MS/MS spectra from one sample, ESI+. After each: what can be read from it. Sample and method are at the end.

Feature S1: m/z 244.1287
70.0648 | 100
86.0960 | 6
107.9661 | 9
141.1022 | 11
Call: Likely formula C10H17N3O4 ([M+H]+, ion C10H18N3O4+). Confidence 0.99. It comes off at 9.7 min. Collision energy 35.
Chance of each structure for C10H17N3O4 [M+H]+: Pro-Ala-Gly, CC(NC(=O)C1CCCN1)C(=O)NCC(=O)O (0.13); other (0.87)
Peak assignments: m/z 70.0648 C4H8N+ loss of C6H10N2O4; m/z 86.0960 C5H12N+ loss of C5H6N2O4; m/z 141.1022 C7H13N2O+ loss of C3H5NO3

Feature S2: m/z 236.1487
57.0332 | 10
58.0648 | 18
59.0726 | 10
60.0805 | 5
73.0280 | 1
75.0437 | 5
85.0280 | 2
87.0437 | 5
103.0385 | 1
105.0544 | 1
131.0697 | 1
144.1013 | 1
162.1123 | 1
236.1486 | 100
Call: The ion is C10H22NO5+. Likely class: Carboxylic acids and derivatives. Confidence 0.99. It comes off at 9.5 min. Collision energy 35.
Peak assignments: m/z 57.0332 C3H5O+ loss of C7H17NO4; m/z 58.0648 C3H8N+ loss of C7H14O5; m/z 60.0805 C3H10N+ loss of C7H12O5; m/z 73.0280 C3H5O2+ loss of C7H17NO3; m/z 75.0437 C3H7O2+ loss of C7H15NO3; m/z 85.0280 C4H5O2+ loss of C6H17NO3; m/z 87.0437 C4H7O2+ loss of C6H15NO3; m/z 131.0697 C6H11O3+ loss of C4H11NO2; m/z 144.1013 C7H14NO2+ loss of C3H8O3; m/z 236.1486 precursor

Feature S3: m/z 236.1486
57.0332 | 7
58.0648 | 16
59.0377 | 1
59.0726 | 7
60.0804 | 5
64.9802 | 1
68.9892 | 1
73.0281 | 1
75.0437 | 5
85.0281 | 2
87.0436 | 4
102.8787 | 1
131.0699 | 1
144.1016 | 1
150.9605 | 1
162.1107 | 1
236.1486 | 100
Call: The ion is C10H22NO5+. Likely class: Carboxylic acids and derivatives. Confidence 0.99. It comes off at 9.6 min. Collision energy 35.
Peak assignments: m/z 57.0332 C3H5O+ loss of C7H17NO4; m/z 58.0648 C3H8N+ loss of C7H14O5; m/z 60.0804 C3H10N+ loss of C7H12O5; m/z 73.0281 C3H5O2+ loss of C7H17NO3; m/z 75.0437 C3H7O2+ loss of C7H15NO3; m/z 85.0281 C4H5O2+ loss of C6H17NO3; m/z 87.0436 C4H7O2+ loss of C6H15NO3; m/z 131.0699 C6H11O3+ loss of C4H11NO2; m/z 144.1016 C7H14NO2+ loss of C3H8O3; m/z 236.1486 precursor

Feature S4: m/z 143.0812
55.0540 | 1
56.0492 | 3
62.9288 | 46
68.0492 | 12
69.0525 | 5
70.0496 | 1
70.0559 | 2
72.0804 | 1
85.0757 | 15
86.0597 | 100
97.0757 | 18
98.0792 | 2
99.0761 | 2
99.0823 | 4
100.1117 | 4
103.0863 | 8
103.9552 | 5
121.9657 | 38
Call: The ion is C6H11N2O2+. Confidence 1.00. It comes off at 9.6 min. Collision energy 35.
Peak assignments: m/z 68.0492 C4H6N+ loss of C2H5NO2; m/z 85.0757 C4H9N2+ loss of C2H2O2; m/z 86.0597 C4H8NO+ loss of C2H3NO; m/z 97.0757 C5H9N2+ loss of CH2O2

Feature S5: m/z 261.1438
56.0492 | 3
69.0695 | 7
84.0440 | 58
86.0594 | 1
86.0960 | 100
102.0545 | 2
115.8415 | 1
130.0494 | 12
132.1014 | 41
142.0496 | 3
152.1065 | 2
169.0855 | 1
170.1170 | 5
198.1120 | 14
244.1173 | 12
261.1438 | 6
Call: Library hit: gamma-Glutamylleucine; C11H20N2O5; [M+H]+; CC(C)CC(N=C(O)CCC(N)C(=O)O)C(=O)O. Stereochemistry is not determined. Class: Carboxylic acids and derivatives. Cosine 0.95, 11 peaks. It comes off at 9.5 min. Collision energy 35.
Peak assignments: m/z 56.0492 C3H6N+; m/z 84.0440 C4H6NO+ loss of C7H15NO4; m/z 86.0594 C4H8NO+ loss of C7H13NO4; m/z 86.0960 C5H12N+ loss of C6H9NO5; m/z 102.0545 C4H8NO2+ loss of C7H13NO3; m/z 130.0494 C5H8NO3+ loss of C6H13NO2; m/z 132.1014 C6H14NO2+ loss of C5H7NO3; m/z 142.0496 C6H8NO3+ loss of C5H13NO2; m/z 152.1065 C9H14NO+ loss of C2H7NO4; m/z 169.0855 C9H13O3+ loss of C2H8N2O2; m/z 170.1170 C9H16NO2+ loss of C2H5NO3; m/z 198.1120 C10H16NO3+ loss of CH5NO2; m/z 244.1173 C11H18NO5+ loss of NH3; m/z 261.1438 precursor

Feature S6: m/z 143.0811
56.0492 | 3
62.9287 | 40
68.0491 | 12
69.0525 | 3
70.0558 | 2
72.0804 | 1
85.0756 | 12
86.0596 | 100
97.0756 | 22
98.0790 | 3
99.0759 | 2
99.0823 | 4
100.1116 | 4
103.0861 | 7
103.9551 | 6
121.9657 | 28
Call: The ion is C6H11N2O2+. Confidence 1.00. It comes off at 9.5 min. Collision energy 35.
Peak assignments: m/z 68.0491 C4H6N+ loss of C2H5NO2; m/z 85.0756 C4H9N2+ loss of C2H2O2; m/z 86.0596 C4H8NO+ loss of C2H3NO; m/z 97.0756 C5H9N2+ loss of CH2O2

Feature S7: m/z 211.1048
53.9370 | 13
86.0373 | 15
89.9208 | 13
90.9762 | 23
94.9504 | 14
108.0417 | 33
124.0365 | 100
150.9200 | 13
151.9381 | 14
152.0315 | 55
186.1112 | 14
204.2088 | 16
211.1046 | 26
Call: The ion is C8H16N2NaO3+. Another ion of the same compound would help confirm this. Confidence 0.98. It comes off at 9.5 min. Collision energy 35.
Peak assignments: m/z 108.0417 C4H7NNaO+ loss of C4H9NO2; m/z 124.0365 C4H7NNaO2+ loss of C4H9NO; m/z 152.0315 C5H7NNaO3+ loss of C3H9N; m/z 211.1046 precursor

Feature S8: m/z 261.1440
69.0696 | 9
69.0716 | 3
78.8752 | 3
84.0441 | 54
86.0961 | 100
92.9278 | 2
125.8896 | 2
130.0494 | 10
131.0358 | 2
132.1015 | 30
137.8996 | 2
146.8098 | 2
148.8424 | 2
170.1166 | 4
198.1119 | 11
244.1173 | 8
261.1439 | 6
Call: C11H20N2O5, seen as [M+H]+. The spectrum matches gamma-Glutamylleucine, CC(C)CC(N=C(O)CCC(N)C(=O)O)C(=O)O (MSI level 2). Regioisomers cannot be ruled out by MS2. (Carboxylic acids and derivatives). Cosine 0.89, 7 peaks. It comes off at 9.6 min. Collision energy 35.
Peak assignments: m/z 84.0441 C4H6NO+ loss of C7H15NO4; m/z 86.0961 C5H12N+ loss of C6H9NO5; m/z 130.0494 C5H8NO3+ loss of C6H13NO2; m/z 132.1015 C6H14NO2+ loss of C5H7NO3; m/z 170.1166 C9H16NO2+ loss of C2H5NO3; m/z 198.1119 C10H16NO3+ loss of CH5NO2; m/z 244.1173 C11H18NO5+ loss of NH3; m/z 261.1439 precursor

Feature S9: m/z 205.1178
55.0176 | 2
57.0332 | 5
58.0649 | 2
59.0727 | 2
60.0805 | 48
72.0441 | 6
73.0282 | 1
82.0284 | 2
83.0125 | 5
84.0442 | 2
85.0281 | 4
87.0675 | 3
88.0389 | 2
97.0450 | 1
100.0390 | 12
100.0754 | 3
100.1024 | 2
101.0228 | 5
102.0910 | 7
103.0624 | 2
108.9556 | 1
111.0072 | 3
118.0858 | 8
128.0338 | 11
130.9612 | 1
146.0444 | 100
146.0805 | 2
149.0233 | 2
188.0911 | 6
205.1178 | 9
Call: The ion is C8H17N2O4+. Confidence 0.98. It comes off at 9.6 min. Collision energy 35.
Peak assignments: m/z 57.0332 C3H5O+ loss of C5H12N2O3; m/z 60.0805 C3H10N+ loss of C5H7NO4; m/z 72.0441 C3H6NO+ loss of C5H11NO3; m/z 83.0125 C4H3O2+ loss of C4H14N2O2; m/z 85.0281 C4H5O2+ loss of C4H12N2O2; m/z 100.0390 C4H6NO2+ loss of C4H11NO2; m/z 101.0228 C4H5O3+ loss of C4H12N2O; m/z 102.0910 C5H12NO+ loss of C3H5NO3; m/z 118.0858 C5H12NO2+ loss of C3H5NO2; m/z 128.0338 C5H6NO3+ loss of C3H11NO; m/z 146.0444 C5H8NO4+ loss of C3H9N; m/z 188.0911 C8H14NO4+ loss of NH3; m/z 205.1178 precursor

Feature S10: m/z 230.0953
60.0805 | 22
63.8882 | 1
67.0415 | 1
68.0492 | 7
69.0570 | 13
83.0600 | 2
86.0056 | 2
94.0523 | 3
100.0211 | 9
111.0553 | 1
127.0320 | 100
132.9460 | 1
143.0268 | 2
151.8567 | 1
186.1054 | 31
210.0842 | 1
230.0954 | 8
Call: Level 2: Ergothioneine | C9H15N3O2S | [M+H]+ | [N+](C)(C)(C)C(Cc1c[nH]c(=S)[nH]1)C(=O)[O-]. Belongs to Organic acids and derivatives > Carboxylic acids and derivatives. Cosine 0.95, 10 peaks. It comes off at 9.7 min. Collision energy 35.
Peak assignments: m/z 60.0805 C3H10N+ protonated trimethylamine; m/z 68.0492 C4H6N+ loss of C5H10N2O2S; m/z 83.0600 C4H7N2+ loss of C5H9NO2S; m/z 86.0056 C3H4NS+ loss of C6H12N2O2; m/z 100.0211 C4H6NS+ loss of C5H10N2O2; m/z 127.0320 C5H7N2S+ loss of C4H9NO2; m/z 143.0268 C5H7N2OS+ loss of C4H9NO; m/z 186.1054 C8H16N3S+ loss of CO2; m/z 230.0954 precursor

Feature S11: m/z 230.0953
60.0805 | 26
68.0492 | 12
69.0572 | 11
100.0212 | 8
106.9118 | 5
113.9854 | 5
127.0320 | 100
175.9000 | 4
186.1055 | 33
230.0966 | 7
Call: Putatively Ergothioneine (C9H16N3O2S, [M]+): C[N+](C)(C)C(Cc1c[nH]c(=S)[nH]1)C(=O)O Regioisomers cannot be ruled out by MS2. Compound class: Organic acids and derivatives > Carboxylic acids and derivatives. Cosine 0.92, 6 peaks. It comes off at 9.6 min. Collision energy 35.
Peak assignments: m/z 60.0805 C3H10N+ protonated trimethylamine; m/z 68.0492 C4H6N+ loss of C5H10N2O2S; m/z 100.0212 C4H6NS+ loss of C5H10N2O2; m/z 127.0320 C5H7N2S+ loss of C4H9NO2; m/z 186.1055 C8H16N3S+ loss of CO2; m/z 230.0966 precursor

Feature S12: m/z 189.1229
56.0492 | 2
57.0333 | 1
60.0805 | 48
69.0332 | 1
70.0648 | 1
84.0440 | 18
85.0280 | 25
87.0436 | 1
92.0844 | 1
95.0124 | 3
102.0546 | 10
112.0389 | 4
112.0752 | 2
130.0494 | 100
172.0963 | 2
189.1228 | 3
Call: The ion is C8H17N2O3+. Confidence 1.00. It comes off at 9.5 min. Collision energy 35.
Chance of each structure: DIBOA tetrahexose, C[N+](C)(C)C(CCC(N)=O)C(=O)[O-] as [M]+ (0.30); C[N+](C)(C)CC(CC(N)=O)C(=O)O as [M]+ (in silico) (0.04); other (0.66)
Peak assignments: m/z 60.0805 C3H10N+ loss of C5H7NO3; m/z 84.0440 C4H6NO+ loss of C4H11NO2; m/z 85.0280 C4H5O2+ loss of C4H12N2O; m/z 102.0546 C4H8NO2+ loss of C4H9NO; m/z 130.0494 C5H8NO3+ loss of C3H9N; m/z 189.1228 precursor

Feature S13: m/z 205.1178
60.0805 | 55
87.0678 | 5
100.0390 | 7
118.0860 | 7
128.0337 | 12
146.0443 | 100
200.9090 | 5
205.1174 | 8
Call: The ion is C8H17N2O4+. Confidence 0.98. It comes off at 9.6 min. Collision energy 35.
Peak assignments: m/z 60.0805 C3H10N+ loss of C5H7NO4; m/z 100.0390 C4H6NO2+ loss of C4H11NO2; m/z 118.0860 C5H12NO2+ loss of C3H5NO2; m/z 128.0337 C5H6NO3+ loss of C3H11NO; m/z 146.0443 C5H8NO4+ loss of C3H9N; m/z 205.1174 precursor

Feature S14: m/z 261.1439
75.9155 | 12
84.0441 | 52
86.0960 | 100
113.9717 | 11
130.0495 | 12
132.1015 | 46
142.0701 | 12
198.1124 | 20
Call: [M+H]+ of gamma-Glutamylleucine (C11H20N2O5); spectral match. CC(C)CC(N=C(O)CCC(N)C(=O)O)C(=O)O No standard was run, so an isomer is possible. (Carboxylic acids and derivatives). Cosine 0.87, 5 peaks. It comes off at 9.6 min. Collision energy 35.
Peak assignments: m/z 84.0441 C4H6NO+ loss of C7H15NO4; m/z 86.0960 C5H12N+ loss of C6H9NO5; m/z 130.0495 C5H8NO3+ loss of C6H13NO2; m/z 132.1015 C6H14NO2+ loss of C5H7NO3; m/z 198.1124 C10H16NO3+ loss of CH5NO2

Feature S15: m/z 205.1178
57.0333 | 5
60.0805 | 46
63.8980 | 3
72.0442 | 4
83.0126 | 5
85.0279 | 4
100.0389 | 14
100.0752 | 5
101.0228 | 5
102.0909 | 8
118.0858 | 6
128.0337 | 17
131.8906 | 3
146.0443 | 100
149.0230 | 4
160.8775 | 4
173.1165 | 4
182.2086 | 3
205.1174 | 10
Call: The ion is C8H17N2O4+. Confidence 0.98. It comes off at 9.5 min. Collision energy 35.
Peak assignments: m/z 57.0333 C3H5O+ loss of C5H12N2O3; m/z 60.0805 C3H10N+ loss of C5H7NO4; m/z 72.0442 C3H6NO+ loss of C5H11NO3; m/z 83.0126 C4H3O2+ loss of C4H14N2O2; m/z 85.0279 C4H5O2+ loss of C4H12N2O2; m/z 100.0389 C4H6NO2+ loss of C4H11NO2; m/z 100.0752 C5H10NO+ loss of C3H7NO3; m/z 101.0228 C4H5O3+ loss of C4H12N2O; m/z 102.0909 C5H12NO+ loss of C3H5NO3; m/z 118.0858 C5H12NO2+ loss of C3H5NO2; m/z 128.0337 C5H6NO3+ loss of C3H11NO; m/z 146.0443 C5H8NO4+ loss of C3H9N; m/z 205.1174 precursor

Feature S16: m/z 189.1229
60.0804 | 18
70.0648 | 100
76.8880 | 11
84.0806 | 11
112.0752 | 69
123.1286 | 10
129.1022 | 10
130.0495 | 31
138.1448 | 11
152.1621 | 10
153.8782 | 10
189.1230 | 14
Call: The ion is C8H17N2O3+. Confidence 0.99. It comes off at 9.7 min. Collision energy 35.
Peak assignments: m/z 60.0804 C3H10N+ loss of C5H7NO3; m/z 70.0648 C4H8N+ loss of C4H9NO3; m/z 84.0806 C5H10N+ loss of C3H7NO3; m/z 112.0752 C6H10NO+ loss of C2H7NO2; m/z 129.1022 C6H13N2O+ loss of C2H4O2; m/z 130.0495 C5H8NO3+ loss of C3H9N; m/z 189.1230 precursor

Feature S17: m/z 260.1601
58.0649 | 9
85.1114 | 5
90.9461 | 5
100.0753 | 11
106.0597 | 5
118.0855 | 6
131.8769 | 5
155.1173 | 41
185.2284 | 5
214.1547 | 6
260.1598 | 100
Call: The ion is C11H22N3O4+. Likely class: Carboxylic acids and derivatives. Confidence 0.98. It comes off at 9.7 min. Collision energy 35.
Peak assignments: m/z 58.0649 C3H8N+; m/z 100.0753 C5H10NO+ loss of C6H12N2O3; m/z 118.0855 C5H12NO2+ loss of C6H10N2O2; m/z 155.1173 C8H15N2O+ loss of C3H7NO3; m/z 214.1547 C10H20N3O2+ loss of CH2O2; m/z 260.1598 precursor

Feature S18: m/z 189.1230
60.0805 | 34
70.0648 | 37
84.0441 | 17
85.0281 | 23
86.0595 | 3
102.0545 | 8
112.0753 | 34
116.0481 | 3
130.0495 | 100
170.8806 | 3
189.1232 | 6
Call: The ion is C8H17N2O3+. Confidence 1.00. It comes off at 9.6 min. Collision energy 35.
Peak assignments: m/z 60.0805 C3H10N+ loss of C5H7NO3; m/z 70.0648 C4H8N+ loss of C4H9NO3; m/z 84.0441 C4H6NO+ loss of C4H11NO2; m/z 85.0281 C4H5O2+ loss of C4H12N2O; m/z 102.0545 C4H8NO2+ loss of C4H9NO; m/z 112.0753 C6H10NO+ loss of C2H7NO2; m/z 130.0495 C5H8NO3+ loss of C3H9N; m/z 189.1232 precursor

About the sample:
Sample origin: Homo sapiens
Acquired on: Obitrap ID-X Tribrid
Decomposition stage: Skeletonised
Time: 219 days post-mortem
Method: HILIC, positive ESI, metabolomics
Material: tibial bone
Clinical group: deceased body donor
Project: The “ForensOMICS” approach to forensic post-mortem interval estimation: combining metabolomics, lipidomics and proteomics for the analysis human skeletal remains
